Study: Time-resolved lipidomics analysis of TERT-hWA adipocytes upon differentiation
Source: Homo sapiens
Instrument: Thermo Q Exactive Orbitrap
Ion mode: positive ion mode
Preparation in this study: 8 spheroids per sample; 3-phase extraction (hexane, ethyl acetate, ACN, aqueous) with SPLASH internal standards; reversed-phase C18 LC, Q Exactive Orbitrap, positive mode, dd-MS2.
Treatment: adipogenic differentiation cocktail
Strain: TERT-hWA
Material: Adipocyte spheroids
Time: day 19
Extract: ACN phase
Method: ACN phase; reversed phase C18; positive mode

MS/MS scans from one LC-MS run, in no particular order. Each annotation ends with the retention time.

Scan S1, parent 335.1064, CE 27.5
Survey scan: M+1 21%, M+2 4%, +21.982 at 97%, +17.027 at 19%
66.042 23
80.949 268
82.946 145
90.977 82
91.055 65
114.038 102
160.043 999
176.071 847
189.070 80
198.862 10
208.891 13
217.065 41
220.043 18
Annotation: C16H18N2O4S, seen as [M+H]+. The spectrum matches Penicillin G, CC1(C)SC2C(NC(=O)Cc3ccccc3)C(=O)N2C1C(=O)O (MSI level 2). tR 0.8 min.
Assigned peaks: 91.055 C7H7+ benzyl/tropylium; 114.038 C5H8NS+; 160.043 C6H10NO2S+; 176.071 C10H10NO2+; 217.065 C8H13N2O3S+; 220.043 C11H10NO2S+

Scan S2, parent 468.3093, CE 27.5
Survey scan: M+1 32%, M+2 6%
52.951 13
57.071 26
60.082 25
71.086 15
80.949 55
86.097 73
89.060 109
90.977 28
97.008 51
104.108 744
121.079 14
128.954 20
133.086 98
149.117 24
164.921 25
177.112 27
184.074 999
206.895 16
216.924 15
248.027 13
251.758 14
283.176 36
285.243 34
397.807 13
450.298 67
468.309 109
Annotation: LPC 14:0, C22H46NO7P, [M+H]+; lysophosphatidylcholine by its class-specific fragments. tR 2.1 min.
Assigned peaks: 86.097 C5H12N+; 89.060 C4H9O2+; 104.108 C5H14NO+; 133.086 C6H13O3+; 184.074 C5H15NO4P+; 450.298 C22H45NO6P+ (loss of H2O); 468.309 precursor

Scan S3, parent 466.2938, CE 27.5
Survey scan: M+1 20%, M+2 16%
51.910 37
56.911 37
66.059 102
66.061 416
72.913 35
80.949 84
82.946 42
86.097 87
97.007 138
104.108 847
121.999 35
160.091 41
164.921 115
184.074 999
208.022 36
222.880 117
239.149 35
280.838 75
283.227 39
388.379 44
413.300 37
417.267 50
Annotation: [M+H]+ of LPC 14:1, C22H44NO7P (rule-based lipid annotation). tR 1.5 min.
Assigned peaks: 86.097 C5H12N+; 104.108 C5H14NO+; 184.074 C5H15NO4P+

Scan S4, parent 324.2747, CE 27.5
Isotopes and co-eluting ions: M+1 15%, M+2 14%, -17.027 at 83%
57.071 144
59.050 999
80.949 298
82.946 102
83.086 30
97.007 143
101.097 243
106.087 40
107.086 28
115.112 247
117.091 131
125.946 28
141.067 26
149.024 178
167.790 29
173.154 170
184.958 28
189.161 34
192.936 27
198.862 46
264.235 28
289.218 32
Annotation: C16H38NO5+; most likely C16H34O5 as [M+NH4]+. No structure assigned. Likely class: Organooxygen compounds. (p = 0.94). tR 1.3 min.
Chance of each structure for C16H34O5 [M+NH4]+: 3-[3-[3-(3-butoxypropoxy)propoxy]propoxy]propan-1-ol, CCCCOCCCOCCCOCCCOCCCO, p=0.34; CCCCOCC(C)OCC(C)OCC(C)OCC(C)O, p=0.21; 2-[2-[2-(2-butoxypropoxy)propoxy]propoxy]propan-1-ol, CCCCOC(C)COC(C)COC(C)COC(C)CO, p=0.04; none of these, p=0.41
Assigned peaks: 57.071 C4H9+; 59.050 C3H7O+; 101.097 C6H13O+; 115.112 C7H15O+; 117.091 C6H13O2+; 173.154 C10H21O2+

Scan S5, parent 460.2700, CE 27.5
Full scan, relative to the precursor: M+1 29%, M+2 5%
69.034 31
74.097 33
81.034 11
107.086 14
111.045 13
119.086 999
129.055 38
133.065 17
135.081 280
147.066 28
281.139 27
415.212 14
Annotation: Formula only (level 4): ion C26H38NO6+; adduct uncertain. tR 1.2 min.
Assigned peaks: 119.086 C9H11+; 135.081 C9H11O+

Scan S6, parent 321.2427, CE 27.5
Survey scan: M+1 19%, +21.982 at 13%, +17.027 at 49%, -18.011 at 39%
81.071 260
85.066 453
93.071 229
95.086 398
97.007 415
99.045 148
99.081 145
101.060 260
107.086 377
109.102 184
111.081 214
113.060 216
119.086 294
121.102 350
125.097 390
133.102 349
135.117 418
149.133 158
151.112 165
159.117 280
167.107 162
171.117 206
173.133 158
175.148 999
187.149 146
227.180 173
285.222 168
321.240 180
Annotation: Composition C20H33O3+; not identified further. (p = 1.00). tR 1.2 min.
Assigned peaks: 81.071 C6H9+; 85.066 C5H9O+; 93.071 C7H9+; 95.086 C7H11+; 99.045 C5H7O2+; 99.081 C6H11O+; 101.060 C5H9O2+; 107.086 C8H11+; 109.102 C8H13+; 111.081 C7H11O+; 113.060 C6H9O2+; 119.086 C9H11+; 121.102 C9H13+; 125.097 C8H13O+; 133.102 C10H13+; 135.117 C10H15+; 149.133 C11H17+; 151.112 C10H15O+; 159.117 C12H15+; 167.107 C10H15O2+; 171.117 C13H15+; 173.133 C13H17+; 175.148 C13H19+; 187.149 C14H19+; 227.180 C17H23+ (loss of C3H10O3); 285.222 C20H29O+ (loss of 2 H2O); 321.240 precursor

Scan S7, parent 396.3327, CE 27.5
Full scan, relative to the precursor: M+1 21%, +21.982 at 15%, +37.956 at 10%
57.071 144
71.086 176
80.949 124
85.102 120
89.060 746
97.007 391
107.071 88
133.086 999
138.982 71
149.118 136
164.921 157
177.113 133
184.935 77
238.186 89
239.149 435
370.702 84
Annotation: C20H46NO6+; most likely C20H42O6 as [M+NH4]+. No structure assigned. Likely class: Organooxygen compounds. (p = 0.90). tR 2.0 min.
Chance of each structure for C20H42O6 [M+NH4]+: 2-[2-[2-[2-(2-decoxyethoxy)ethoxy]ethoxy]ethoxy]ethanol, CCCCCCCCCCOCCOCCOCCOCCOCCO, p=0.14; CCCCCCCCC(C)OCCOCCOCCOCCOCCO, p=0.13; CCCCCCC(C)CCOCCOCCOCCOCCOCCO, p=0.04; CCCCCCCC(CC)OCCOCCOCCOCCOCCO, p=0.03; none of these, p=0.66
Assigned peaks: 57.071 C4H9+; 71.086 C5H11+; 85.102 C6H13+; 89.060 C4H9O2+; 107.071 C4H11O3+; 133.086 C6H13O3+; 149.118 C7H17O3+; 177.113 C8H17O4+; 239.149 C10H23O6+

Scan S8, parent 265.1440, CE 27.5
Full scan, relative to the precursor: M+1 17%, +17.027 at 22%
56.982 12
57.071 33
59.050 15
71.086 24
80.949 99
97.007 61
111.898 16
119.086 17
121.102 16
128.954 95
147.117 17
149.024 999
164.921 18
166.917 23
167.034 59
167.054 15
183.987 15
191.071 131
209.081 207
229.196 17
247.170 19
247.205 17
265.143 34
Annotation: C15H21O4+; most likely C15H20O4 as [M+H]+. No structure assigned. (p = 0.98). tR 1.9 min.
Assigned peaks: 149.024 C8H5O3+; 167.034 C8H7O4+ (loss of C7H14); 191.071 C11H11O3+ (loss of C4H10O); 209.081 C11H13O4+ (loss of C4H8); 265.143 precursor

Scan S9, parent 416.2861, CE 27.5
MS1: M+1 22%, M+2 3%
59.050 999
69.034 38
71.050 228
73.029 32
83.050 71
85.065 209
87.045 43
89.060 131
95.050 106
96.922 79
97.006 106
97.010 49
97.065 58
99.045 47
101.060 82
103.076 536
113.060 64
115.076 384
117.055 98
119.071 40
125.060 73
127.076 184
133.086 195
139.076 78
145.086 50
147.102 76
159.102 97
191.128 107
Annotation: C18H42NO9+; most likely C18H38O9 as [M+NH4]+. No structure assigned. (p = 0.98). tR 0.9 min.
Chance of each structure for C18H38O9 [M+NH4]+: COCC(OC)C(OC)C(OC)C(OC)C(OC)C(OC)C(COC)OC (in silico), p=0.11; COCC(OC)C(OC)C(COC)OC(COC)C(OC)C(COC)OC (in silico), p=0.03; none of these, p=0.86
Assigned peaks: 59.050 C3H7O+; 71.050 C4H7O+; 83.050 C5H7O+; 85.065 C5H9O+; 87.045 C4H7O2+; 89.060 C4H9O2+; 95.050 C6H7O+; 97.065 C6H9O+; 99.045 C5H7O2+; 101.060 C5H9O2+; 103.076 C5H11O2+; 113.060 C6H9O2+; 115.076 C6H11O2+; 117.055 C5H9O3+; 119.071 C5H11O3+; 125.060 C7H9O2+; 127.076 C7H11O2+; 133.086 C6H13O3+; 139.076 C8H11O2+; 145.086 C7H13O3+; 147.102 C7H15O3+; 159.102 C8H15O3+; 191.128 C9H19O4+

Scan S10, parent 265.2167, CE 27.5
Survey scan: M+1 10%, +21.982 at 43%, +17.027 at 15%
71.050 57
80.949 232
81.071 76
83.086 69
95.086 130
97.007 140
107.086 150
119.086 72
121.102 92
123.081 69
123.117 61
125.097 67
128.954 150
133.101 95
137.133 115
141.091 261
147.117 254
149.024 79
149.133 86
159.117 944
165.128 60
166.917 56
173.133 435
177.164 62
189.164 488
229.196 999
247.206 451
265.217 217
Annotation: Composition C17H29O2+; not identified further. (p = 0.99). tR 1.6 min.
Assigned peaks: 71.050 C4H7O+; 81.071 C6H9+; 83.086 C6H11+; 95.086 C7H11+; 107.086 C8H11+; 119.086 C9H11+; 121.102 C9H13+; 123.081 C8H11O+; 123.117 C9H15+; 125.097 C8H13O+; 133.101 C10H13+; 137.133 C10H17+; 141.091 C8H13O2+; 147.117 C11H15+; 149.133 C11H17+; 165.128 C11H17O+; 177.164 C13H21+ (loss of C4H8O2); 189.164 C14H21+ (loss of C3H8O2); 229.196 C17H25+ (loss of 2 H2O); 247.206 C17H27O+ (loss of H2O); 265.217 precursor

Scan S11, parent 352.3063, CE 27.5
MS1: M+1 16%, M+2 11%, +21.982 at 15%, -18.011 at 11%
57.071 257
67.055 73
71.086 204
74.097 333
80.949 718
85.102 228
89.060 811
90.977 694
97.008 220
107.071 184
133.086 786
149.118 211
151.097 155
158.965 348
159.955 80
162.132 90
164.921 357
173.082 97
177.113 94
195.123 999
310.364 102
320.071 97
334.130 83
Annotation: Composition C18H42NO5+; not identified further. (p = 0.97). tR 2.1 min.
Assigned peaks: 57.071 C4H9+; 67.055 C5H7+; 71.086 C5H11+; 85.102 C6H13+; 107.071 C4H11O3+; 149.118 C7H17O3+; 151.097 C6H15O4+; 195.123 C8H19O5+

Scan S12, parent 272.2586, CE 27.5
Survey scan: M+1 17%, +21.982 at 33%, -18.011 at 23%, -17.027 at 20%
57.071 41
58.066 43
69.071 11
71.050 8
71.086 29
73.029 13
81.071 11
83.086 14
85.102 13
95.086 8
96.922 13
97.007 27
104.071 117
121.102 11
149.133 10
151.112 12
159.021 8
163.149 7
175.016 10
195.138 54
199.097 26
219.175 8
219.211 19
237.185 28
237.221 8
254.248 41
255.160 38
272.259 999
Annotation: Composition C16H34NO2+; not identified further. (p = 0.98). tR 1.3 min.
Chance of each structure for C16H33NO2 [M+H]+: 2-(Dodecyldimethylammonio)acetate, CCCCCCCCCCCC[N+](C)(C)CC(=O)[O-], p=0.10; none of these, p=0.90
Assigned peaks: 57.071 C4H9+; 58.066 C3H8N+; 69.071 C5H9+; 71.050 C4H7O+; 71.086 C5H11+; 73.029 C3H5O2+; 81.071 C6H9+; 83.086 C6H11+; 85.102 C6H13+; 95.086 C7H11+; 104.071 C4H10NO2+; 121.102 C9H13+; 149.133 C11H17+; 219.211 C16H27+ (loss of 2 H2O + NH3); 254.248 C16H32NO+ (loss of H2O); 272.259 precursor

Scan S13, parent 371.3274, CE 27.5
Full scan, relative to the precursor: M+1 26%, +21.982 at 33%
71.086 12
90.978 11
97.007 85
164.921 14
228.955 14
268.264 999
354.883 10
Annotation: Composition C21H43N2O3+; not identified further. (p = 0.97). tR 2.0 min.
Assigned peaks: 268.264 C17H34NO+

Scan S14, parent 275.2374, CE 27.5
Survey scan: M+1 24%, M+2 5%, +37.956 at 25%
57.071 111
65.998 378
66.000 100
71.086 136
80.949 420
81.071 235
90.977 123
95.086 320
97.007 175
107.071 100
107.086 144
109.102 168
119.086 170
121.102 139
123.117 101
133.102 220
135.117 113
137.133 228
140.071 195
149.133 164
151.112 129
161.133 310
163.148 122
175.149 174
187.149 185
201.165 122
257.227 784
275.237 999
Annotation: Composition C19H31O+; not identified further. (p = 0.99). tR 2.0 min.
Assigned peaks: 57.071 C4H9+; 71.086 C5H11+; 81.071 C6H9+; 95.086 C7H11+; 107.086 C8H11+; 109.102 C8H13+; 119.086 C9H11+; 121.102 C9H13+; 123.117 C9H15+; 133.102 C10H13+; 135.117 C10H15+; 137.133 C10H17+; 149.133 C11H17+; 151.112 C10H15O+; 161.133 C12H17+; 163.148 C12H19+; 175.149 C13H19+; 187.149 C14H19+ (loss of C5H12O); 201.165 C15H21+ (loss of C4H10O); 257.227 C19H29+ (loss of H2O); 275.237 precursor

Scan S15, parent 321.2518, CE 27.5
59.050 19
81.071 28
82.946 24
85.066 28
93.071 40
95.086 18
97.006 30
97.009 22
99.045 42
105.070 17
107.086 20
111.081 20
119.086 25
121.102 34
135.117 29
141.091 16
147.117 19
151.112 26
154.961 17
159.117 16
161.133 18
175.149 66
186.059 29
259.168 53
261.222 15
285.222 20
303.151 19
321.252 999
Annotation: C17H34N2NaO2+; most likely C17H34N2O2 as [M+Na]+. No structure assigned. Another ion of the same compound would help confirm this. (p = 0.91). tR 1.0 min.
Assigned peaks: 59.050 C3H7O+; 81.071 C6H9+; 85.066 C5H9O+; 93.071 C7H9+; 95.086 C7H11+; 99.045 C5H7O2+; 105.070 C8H9+; 107.086 C8H11+; 111.081 C7H11O+; 119.086 C9H11+; 121.102 C9H13+; 135.117 C10H15+; 141.091 C8H13O2+; 147.117 C11H15+; 151.112 C10H15O+; 159.117 C12H15+; 161.133 C12H17+; 175.149 C13H19+; 321.252 precursor

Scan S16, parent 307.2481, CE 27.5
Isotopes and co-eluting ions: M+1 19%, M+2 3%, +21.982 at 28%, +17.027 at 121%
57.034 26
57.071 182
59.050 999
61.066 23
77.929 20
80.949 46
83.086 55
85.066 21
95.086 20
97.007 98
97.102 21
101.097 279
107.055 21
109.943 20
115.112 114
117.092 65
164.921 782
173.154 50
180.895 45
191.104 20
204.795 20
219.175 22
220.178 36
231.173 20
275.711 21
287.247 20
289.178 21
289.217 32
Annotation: C16H35O5+; most likely C16H34O5 as [M+H]+. No structure assigned. Likely class: Organooxygen compounds. (p = 0.99). tR 1.3 min.
Chance of each structure for C16H34O5 [M+H]+: CCCCOCC(C)OCC(C)OCC(C)OCC(C)O, p=0.16; 3-[3-[3-(3-butoxypropoxy)propoxy]propoxy]propan-1-ol, CCCCOCCCOCCCOCCCOCCCO, p=0.15; 2-[2-[2-(2-butoxypropoxy)propoxy]propoxy]propan-1-ol, CCCCOC(C)COC(C)COC(C)COC(C)CO, p=0.04; none of these, p=0.65
Assigned peaks: 57.071 C4H9+; 59.050 C3H7O+; 83.086 C6H11+; 101.097 C6H13O+; 115.112 C7H15O+; 117.092 C6H13O2+; 173.154 C10H21O2+

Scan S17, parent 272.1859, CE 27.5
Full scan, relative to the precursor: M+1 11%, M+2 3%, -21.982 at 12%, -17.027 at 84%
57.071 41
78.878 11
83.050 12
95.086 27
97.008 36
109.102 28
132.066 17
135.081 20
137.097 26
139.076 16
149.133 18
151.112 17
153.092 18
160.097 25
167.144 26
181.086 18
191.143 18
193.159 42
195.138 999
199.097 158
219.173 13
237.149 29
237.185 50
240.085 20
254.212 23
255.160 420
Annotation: Composition C14H26NO4+; not identified further. (p = 0.99). tR 1.1 min.
Assigned peaks: 57.071 C4H9+; 193.159 C13H21O+ (loss of CH5NO3); 195.138 C12H19O2+ (loss of C2H7NO2); 199.097 C10H15O4+ (loss of C4H11N); 255.160 C14H23O4+ (loss of NH3)

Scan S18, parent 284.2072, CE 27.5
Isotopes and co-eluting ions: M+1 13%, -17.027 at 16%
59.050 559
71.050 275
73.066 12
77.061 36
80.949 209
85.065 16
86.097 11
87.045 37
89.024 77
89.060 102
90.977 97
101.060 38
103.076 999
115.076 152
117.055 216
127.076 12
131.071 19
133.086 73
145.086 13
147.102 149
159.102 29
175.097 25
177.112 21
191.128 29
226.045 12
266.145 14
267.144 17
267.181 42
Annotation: C12H30NO6+; most likely C12H26O6 as [M+NH4]+. No structure assigned. (p = 0.98). tR 0.9 min.
Chance of each structure for C12H26O6 [M+NH4]+: 2,5,8,11,14,17-Hexaoxaoctadecane, COCCOCCOCCOCCOCCOC, p=0.21; none of these, p=0.79
Assigned peaks: 59.050 C3H7O+; 71.050 C4H7O+; 89.024 C3H5O3+; 89.060 C4H9O2+; 103.076 C5H11O2+; 115.076 C6H11O2+; 117.055 C5H9O3+; 133.086 C6H13O3+; 147.102 C7H15O3+; 267.181 C12H27O6+ (loss of NH3)

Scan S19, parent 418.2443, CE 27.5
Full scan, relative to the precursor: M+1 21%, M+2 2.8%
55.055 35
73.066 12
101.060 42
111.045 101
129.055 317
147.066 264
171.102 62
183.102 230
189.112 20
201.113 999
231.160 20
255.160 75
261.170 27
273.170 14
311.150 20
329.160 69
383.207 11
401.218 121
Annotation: Composition C20H36NO8+; not identified further. (p = 1.00). tR 1.0 min.
Assigned peaks: 101.060 C5H9O2+; 111.045 C6H7O2+; 129.055 C6H9O3+; 147.066 C6H11O4+; 171.102 C9H15O3+; 183.102 C10H15O3+; 201.113 C10H17O4+; 255.160 C14H23O4+; 329.160 C16H25O7+ (loss of C4H11NO); 401.218 C20H33O8+ (loss of NH3)

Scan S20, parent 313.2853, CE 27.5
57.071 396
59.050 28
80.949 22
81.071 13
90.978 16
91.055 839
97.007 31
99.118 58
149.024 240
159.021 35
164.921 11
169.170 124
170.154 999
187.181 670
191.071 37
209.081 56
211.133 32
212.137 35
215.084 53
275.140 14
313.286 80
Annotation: C18H37N2O2+; most likely C18H36N2O2 as [M+H]+. No structure assigned. (p = 0.98). tR 1.6 min.
Assigned peaks: 57.071 C4H9+; 91.055 C7H7+; 99.118 C7H15+; 169.170 C10H21N2+; 170.154 C10H20NO+; 187.181 C10H23N2O+; 313.286 precursor

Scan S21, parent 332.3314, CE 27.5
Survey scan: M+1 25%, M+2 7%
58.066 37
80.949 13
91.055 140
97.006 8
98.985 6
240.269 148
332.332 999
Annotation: [M]+ of C23H42N: Benzyl-dimethyl-tetradecylammonium, CCCCCCCCCCCCCC[N+](C)(C)Cc1ccccc1, or an isomer much like it. Likely class: Benzene and substituted derivatives. (p = 0.95). tR 2.3 min.
Chance of each structure for C23H42N [M]+: Benzyl-dimethyl-tetradecylammonium, CCCCCCCCCCCCCC[N+](C)(C)Cc1ccccc1, p=0.95; none of these, p=0.05
Assigned peaks: 58.066 C3H8N+; 91.055 C7H7+; 240.269 C16H34N+ (loss of C7H8); 332.332 precursor

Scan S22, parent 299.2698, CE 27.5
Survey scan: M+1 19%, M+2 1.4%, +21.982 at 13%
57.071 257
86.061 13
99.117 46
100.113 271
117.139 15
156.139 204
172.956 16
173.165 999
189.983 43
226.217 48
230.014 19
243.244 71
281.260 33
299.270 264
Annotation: Composition C17H35N2O2+; not identified further. (p = 1.00). tR 1.0 min.
Assigned peaks: 57.071 C4H9+; 99.117 C7H15+; 100.113 C6H14N+; 156.139 C9H18NO+; 173.165 C9H21N2O+; 226.217 C14H28NO+ (loss of C3H7NO); 243.244 C14H31N2O+ (loss of C3H4O); 299.270 precursor
